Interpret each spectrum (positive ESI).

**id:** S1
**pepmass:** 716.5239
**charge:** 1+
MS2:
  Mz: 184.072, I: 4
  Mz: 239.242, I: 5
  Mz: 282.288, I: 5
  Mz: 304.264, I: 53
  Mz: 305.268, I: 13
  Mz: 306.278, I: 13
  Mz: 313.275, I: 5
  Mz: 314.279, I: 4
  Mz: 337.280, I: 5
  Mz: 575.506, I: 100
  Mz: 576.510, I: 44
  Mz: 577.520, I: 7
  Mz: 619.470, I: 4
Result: Level 3: PE 34:2 | C39H74NO8P | [M+H]+. Sum composition; the individual chains are not resolved. It comes off at 10.0 min.
Peak assignments: 619.470 C34H68O7P+ (C5H7NO lost); 577.520 C37H69O4+; 575.506 C37H67O4+; 313.275 C19H37O3+; 306.278 C20H36NO+; 304.264 C20H34NO+

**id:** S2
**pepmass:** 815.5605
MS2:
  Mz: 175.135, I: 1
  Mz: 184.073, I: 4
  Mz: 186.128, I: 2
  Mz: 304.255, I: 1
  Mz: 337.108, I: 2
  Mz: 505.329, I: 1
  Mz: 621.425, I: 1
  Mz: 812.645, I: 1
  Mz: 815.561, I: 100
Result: Unknown. It comes off at 10.3 min.

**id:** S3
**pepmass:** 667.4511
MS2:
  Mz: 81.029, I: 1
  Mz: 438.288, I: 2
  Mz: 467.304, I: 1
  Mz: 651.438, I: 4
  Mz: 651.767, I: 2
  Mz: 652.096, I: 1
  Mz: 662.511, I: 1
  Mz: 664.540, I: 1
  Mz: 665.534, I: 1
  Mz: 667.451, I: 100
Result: No confident match or formula. It comes off at 11.7 min.

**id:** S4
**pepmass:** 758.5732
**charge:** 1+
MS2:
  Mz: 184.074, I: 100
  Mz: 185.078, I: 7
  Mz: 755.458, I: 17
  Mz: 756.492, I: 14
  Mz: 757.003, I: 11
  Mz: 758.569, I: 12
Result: [M+H]+ of PC 34:2, C42H80NO8P (rule-based lipid annotation). It comes off at 12.1 min.
Peak assignments: 758.569 C42H81NO8P+ precursor; 184.074 C5H15NO4P+

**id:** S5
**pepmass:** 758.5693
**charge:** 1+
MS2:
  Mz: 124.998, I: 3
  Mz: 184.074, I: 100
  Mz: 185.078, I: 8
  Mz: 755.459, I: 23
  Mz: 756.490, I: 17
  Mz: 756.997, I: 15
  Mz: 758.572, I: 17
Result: Fragments are those of a phosphatidylcholine. Mass fits PC 34:2, C42H80NO8P, as [M+H]+. It comes off at 12.6 min.
Peak assignments: 758.572 C42H81NO8P+ precursor; 184.074 C5H15NO4P+

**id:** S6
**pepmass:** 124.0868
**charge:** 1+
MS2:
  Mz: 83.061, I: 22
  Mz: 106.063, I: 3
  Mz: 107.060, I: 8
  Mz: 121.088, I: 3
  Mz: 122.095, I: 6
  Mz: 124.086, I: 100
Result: The ion is C6H10N3+. Likely class: Diazines. It comes off at 13.1 min.
Peak assignments: 124.086 C6H10N3+ precursor; 107.060 C6H7N2+ (NH3 lost); 83.061 C4H7N2+ (C2H3N lost)

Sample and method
Source given for the study: food metagenome
MS platform: maXis
Extract: ethanol-water
Method: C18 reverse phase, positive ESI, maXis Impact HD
Material: food
Dataset: GFOP - Food - Plate1-26;28
Accession: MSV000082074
